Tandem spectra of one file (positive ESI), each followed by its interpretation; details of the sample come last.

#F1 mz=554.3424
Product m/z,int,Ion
57.070,0.218,C4H9+
60.045,0.166,C2H6NO+
71.086,0.181,C5H11+
83.086,0.058,C6H11+
85.101,0.167,C6H13+
88.039,0.808,C3H6NO2+
95.086,0.092,C7H11+
98.985,0.076,H4O4P+
106.050,0.346,C3H8NO3+
124.938,0.152,
155.011,0.452,C3H8O5P+
173.022,0.072,C3H10O6P+
185.991,0.094,
369.336,1.000,C23H45O3+
370.341,0.078,
382.332,0.069,C23H44NO3+
449.304,0.063,C23H46O6P+
493.265,0.059,
Lipid LPS 20:0 (C26H52NO9P, [M+H]+); chains and positions are not fixed. Confidence 0.94. It comes off at 7.4 min.

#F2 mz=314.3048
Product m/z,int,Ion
56.050,0.067,C3H6N+
60.045,0.095,C2H6NO+
71.086,0.037,C5H11+
81.070,0.057,C6H9+
83.086,0.074,C6H11+
86.106,0.036,
95.086,0.067,C7H11+
109.101,0.043,C8H13+
165.942,0.041,
192.164,0.040,
268.300,0.073,C18H38N+ loss of CH2O2
284.296,0.332,C18H38NO+ loss of CH2O
285.298,0.050,
296.295,0.305,C19H38NO+ loss of H2O
299.216,0.046,
314.305,1.000,C19H40NO2+ precursor
The ion is C19H40NO2+. Confidence 1.00. It comes off at 6.5 min.
Candidates for C19H39NO2 [M+H]+, with the chance of each: 20% 2-amino-1-hydroxynonadecan-3-one, CCCCCCCCCCCCCCCCC(=O)C(N)CO | 80% none of these

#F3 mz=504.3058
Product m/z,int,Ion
72.924,0.034,
120.966,0.193,
193.992,0.035,
195.003,0.130,C3H9NaO6P+
232.113,0.032,
281.161,0.031,
341.304,0.337,C21H41O3+
443.256,0.244,
461.264,1.000,C21H43NaO7P+ loss of C2H5N
462.266,0.055,
504.306,0.146,C23H48NNaO7P+ precursor
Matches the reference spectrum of LPE 18:0: C23H48NO7P, ion [M+Na]+. The spectrum gives chain length, not branching or attachment site. It comes off at 6.8 min.

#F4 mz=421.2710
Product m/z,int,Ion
57.070,0.231,C4H9+
67.055,0.063,C5H7+
71.086,0.215,C5H11+
81.070,0.146,C6H9+
83.086,0.060,C6H11+
85.101,0.126,C6H13+
95.086,0.232,C7H11+
97.101,0.093,C7H13+
98.984,0.285,C2H4KO2+
109.101,0.098,C8H13+
123.117,0.036,
155.010,1.000,C5H8KO3+
The ion is C23H42KO4+. Another ion of the same compound would help confirm this. Confidence 0.93. It comes off at 6.7 min.

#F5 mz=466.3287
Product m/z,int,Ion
86.097,0.688,C5H12N+
98.984,0.048,H4O4P+
104.107,1.000,C5H14NO+
105.111,0.040,
125.000,0.328,C2H6O4P+
133.170,0.048,
155.011,0.069,C3H8O5P+
181.026,0.195,C5H10O5P+
184.074,0.406,C5H15NO4P+
187.156,0.045,
240.099,0.083,C8H19NO5P+
358.998,0.043,
403.323,0.042,
466.330,0.691,C23H49NO6P+ precursor
Ion C23H49NO6P+, likely [M+H]+ of C23H48NO6P; structure open. Likely class: Glycerophospholipids. Confidence 0.95. It comes off at 6.1 min.

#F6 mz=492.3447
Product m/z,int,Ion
69.070,0.055,C5H9+
91.912,0.082,
95.086,0.072,C7H11+
100.969,0.070,
109.102,0.076,C8H13+
112.978,0.066,
168.000,0.067,
298.243,0.087,
320.331,1.000,C22H42N+
338.342,0.710,C22H44NO+
351.846,0.085,
474.014,0.072,
474.335,0.157,C25H49NO5P+ loss of H2O
492.344,0.488,C25H51NO6P+ precursor
The ion is C25H51NO6P+. Confidence 1.00. It comes off at 7.1 min.

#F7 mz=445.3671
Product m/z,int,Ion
69.070,0.110,C5H9+
74.979,0.054,
137.060,0.140,C8H9O2+
165.091,1.000,C10H13O2+
191.858,0.079,
205.122,0.081,C13H17O2+
The ion is C29H49O3+. Confidence 1.00. It comes off at 8.2 min.

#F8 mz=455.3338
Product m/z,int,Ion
115.037,0.427,C3H8NaO3+
363.285,0.024,
455.334,1.000,C24H48NaO6+ precursor
The ion is C24H48NaO6+. Likely class: Fatty Acyls. Confidence 0.98. It comes off at 7.0 min.

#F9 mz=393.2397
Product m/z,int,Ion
57.070,0.274,C4H9+
57.987,0.058,
71.086,0.158,C5H11+
81.070,0.138,C6H9+
85.101,0.084,C6H13+
95.086,0.109,C7H11+
98.984,0.285,H4O4P+
109.101,0.109,C8H13+
130.834,0.061,
155.011,1.000,C3H8O5P+
The ion is C19H38O6P+. Confidence 1.00. It comes off at 6.7 min.
Candidates for C19H37O6P [M+H]+, with the chance of each: 30% CPA(16:0/0:0), CCCCCCCCCCCCCCCC(=O)OCC1COP(=O)(O)O1 | 70% none of these

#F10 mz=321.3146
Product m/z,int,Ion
55.055,0.283,C4H7+
57.070,0.141,C4H9+
67.055,0.128,C5H7+
69.070,0.601,C5H9+
71.086,0.114,C5H11+
81.070,0.439,C6H9+
83.086,0.585,C6H11+
85.101,0.114,C6H13+
95.085,0.397,C7H11+
97.101,0.566,C7H13+
109.101,0.416,C8H13+
111.117,0.108,C8H15+
121.101,0.111,C9H13+
123.117,0.161,C9H15+
135.117,0.115,C10H15+
149.132,0.081,C11H17+
303.305,0.279,C22H39+ loss of H2O
321.315,1.000,C22H41O+ precursor
The ion is C22H41O+. Likely class: Fatty Acyls. Confidence 1.00. It comes off at 9.0 min.

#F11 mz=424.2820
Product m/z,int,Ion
83.086,0.032,
84.081,0.129,C5H10N+
95.085,0.036,
109.101,0.031,
158.842,0.030,
252.269,1.000,C17H34N+
253.270,0.043,
270.280,0.513,C17H36NO+
406.271,0.167,C20H41NO5P+ loss of H2O
424.282,0.197,C20H43NO6P+ precursor
Ion C20H43NO6P+, likely [M+H]+ of C20H42NO6P; structure open. Likely class: Glycerophospholipids. Confidence 0.90. It comes off at 6.0 min.

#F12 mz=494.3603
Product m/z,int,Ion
84.081,0.091,
98.984,0.037,
155.010,0.072,C3H8O5P+
322.347,1.000,C22H44N+
323.349,0.076,
340.358,0.435,C22H46NO+
341.360,0.051,
420.323,0.041,C22H47NO4P+ loss of C3H6O2
476.350,0.127,C25H51NO5P+ loss of H2O
494.359,0.114,C25H53NO6P+ precursor
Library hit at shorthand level: LPE O-20:1 | C25H52NO6P | [M+H]+. It comes off at 7.6 min.

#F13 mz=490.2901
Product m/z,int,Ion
86.097,0.065,C5H12N+
90.078,0.047,
104.107,1.000,C5H14NO+
146.982,0.105,C2H5NaO4P+
285.241,0.109,
431.217,0.284,C19H37NaO7P+ loss of C3H9N
472.034,0.057,
490.292,0.074,C22H46NNaO7P+ precursor
Lipid LPC 14:0 (C22H46NO7P, [M+Na]+), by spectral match. Branching and the place of the chain on the backbone are not determined. It comes off at 5.6 min.

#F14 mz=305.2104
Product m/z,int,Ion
95.086,0.052,C7H11+
99.984,0.037,
107.086,0.053,C8H11+
109.101,0.066,C8H13+
119.932,0.035,
121.101,0.070,C9H13+
123.117,0.056,C9H15+
133.101,0.049,C10H13+
135.117,0.053,C10H15+
145.101,0.066,C11H13+
149.133,0.042,C11H17+
177.163,0.041,C13H21+
259.205,0.172,C18H27O+ loss of CH2O2
277.217,0.181,C18H29O2+ loss of CO
287.201,0.089,C19H27O2+ loss of H2O
305.210,1.000,C19H29O3+ precursor
The ion is C19H29O3+. Confidence 0.99. It comes off at 6.1 min.

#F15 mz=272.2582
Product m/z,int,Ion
55.055,0.067,C4H7+
56.050,0.061,C3H6N+
56.993,0.047,
57.070,0.056,C4H9+
60.045,0.104,C2H6NO+
71.086,0.065,C5H11+
226.254,0.086,C15H32N+ loss of CH2O2
242.247,0.609,C15H32NO+ loss of CH2O
254.248,0.385,C16H32NO+ loss of H2O
272.258,1.000,C16H34NO2+ precursor
Ion C16H34NO2+, likely [M+H]+ of C16H33NO2; structure open. Confidence 0.74. It comes off at 5.6 min.
Candidates for C16H33NO2 [M+H]+, with the chance of each: 10% 3-dehydrohexadecasphinganine, CCCCCCCCCCCCCC(=O)C(N)CO | 90% none of these

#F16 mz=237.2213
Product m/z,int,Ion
53.009,0.040,
55.055,0.047,C4H7+
57.070,0.659,C4H9+
67.055,0.317,C5H7+
71.086,0.718,C5H11+
81.070,0.539,C6H9+
93.070,0.071,C7H9+
95.086,0.262,C7H11+
98.976,0.046,
107.085,0.046,C8H11+
109.101,0.070,C8H13+
121.101,0.105,C9H13+
123.117,0.233,C9H15+
141.127,0.223,C9H17O+ loss of C7H12
163.148,0.050,C12H19+ loss of C4H10O
237.221,1.000,C16H29O+ precursor
The ion is C16H29O+. Confidence 1.00. It comes off at 7.2 min.

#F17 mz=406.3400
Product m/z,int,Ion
60.962,0.043,
95.061,0.085,C5H7N2+
137.059,0.056,C8H9O2+
217.858,0.062,
333.326,0.375,C22H41N2+ loss of C2H3NO2
360.337,0.389,C23H42N3+ loss of CH2O2
362.354,0.066,C23H44N3+ loss of CO2
406.343,1.000,C24H44N3O2+ precursor
Ion C24H44N3O2+, likely [M+H]+ of C24H43N3O2; structure open. Likely class: Carboxylic acids and derivatives. Confidence 0.97. It comes off at 5.9 min.

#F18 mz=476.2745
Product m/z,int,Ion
85.101,0.050,C6H13+
91.912,0.062,
120.966,0.078,
195.003,0.070,C3H9NaO6P+
313.273,0.446,C19H37O3+
313.971,0.071,
353.267,0.080,C19H38NaO4+
415.222,0.228,C19H37NaO6P+ loss of C2H7NO
433.233,1.000,C19H39NaO7P+ loss of C2H5N
476.277,0.093,C21H44NNaO7P+ precursor
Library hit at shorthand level: LPE 16:0 | C21H44NO7P | [M+Na]+. It comes off at 6.2 min.

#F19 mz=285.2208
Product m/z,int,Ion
95.086,0.040,C7H11+
119.086,0.043,C9H11+
121.101,0.052,C9H13+
133.102,0.039,C10H13+
135.117,0.098,C10H15+
147.117,0.041,C11H15+
159.117,0.090,C12H15+
173.133,0.047,C13H17+
175.148,0.135,C13H19+
185.133,0.036,C14H17+
187.148,0.039,C14H19+ loss of C6H10O
197.133,0.035,C15H17+ loss of C5H12O
211.148,0.039,C16H19+ loss of C4H10O
225.164,0.036,C17H21+ loss of C3H8O
229.158,0.034,C16H21O+ loss of C4H8
241.195,0.124,C18H25+ loss of C2H4O
267.212,0.175,C20H27+ loss of H2O
285.221,1.000,C20H29O+ precursor
The ion is C20H29O+. Confidence 1.00. It comes off at 6.3 min.

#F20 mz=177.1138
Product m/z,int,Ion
58.066,0.019,C3H8N+
91.054,0.015,C7H7+ loss of C2H6N4
95.060,0.045,C5H7N2+ loss of C4H6N2
107.060,0.017,C6H7N2+ loss of C3H6N2
109.076,0.028,C6H9N2+ loss of C3H4N2
119.049,0.108,
119.060,0.026,C7H7N2+ loss of C2H6N2
135.066,0.015,
135.091,0.023,C8H11N2+ loss of CH2N2
136.087,0.128,C7H10N3+ loss of C2H3N
137.095,0.056,C7H11N3+•
148.087,0.040,C8H10N3+ loss of CH3N
149.082,0.016,C7H9N4+ loss of C2H4
149.106,0.014,
150.103,0.042,C8H12N3+ loss of HCN
160.087,0.067,C9H10N3+ loss of NH3
161.107,0.015,
177.114,1.000,C9H13N4+ precursor
The ion is C9H13N4+. Confidence 0.99. It comes off at 11.8 min.

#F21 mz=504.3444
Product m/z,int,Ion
54.061,0.033,
60.081,0.051,C3H10N+
71.073,0.037,
86.097,0.471,C5H12N+
91.913,0.040,
104.107,1.000,C5H14NO+
125.000,0.341,C2H6O4P+
181.026,0.200,C5H10O5P+
184.073,0.329,C5H15NO4P+
231.148,0.042,
240.100,0.124,C8H19NO5P+
504.345,0.550,C26H51NO6P+ precursor
Ion C26H51NO6P+, likely [M+H]+ of C26H50NO6P; structure open. Confidence 0.94. It comes off at 6.2 min.

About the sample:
Species: Mus musculus
Acquired on: Q Exactive
Study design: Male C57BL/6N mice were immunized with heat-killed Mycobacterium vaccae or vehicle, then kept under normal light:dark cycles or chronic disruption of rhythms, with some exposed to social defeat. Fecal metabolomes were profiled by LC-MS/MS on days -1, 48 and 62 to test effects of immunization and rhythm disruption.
Social defeat: SHC
Strain: C57BL/6N
Setting: chronic disruption of rhythms
Time: day 62
Method: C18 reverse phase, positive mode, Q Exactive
Material: feces
Latitude and longitude as deposited: 40.10 N, 107.25 W
Treatment: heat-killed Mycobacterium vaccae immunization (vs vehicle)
Dataset: ONR Primary - Stool
Tags: GNPS, stool, sleep, metabolomics
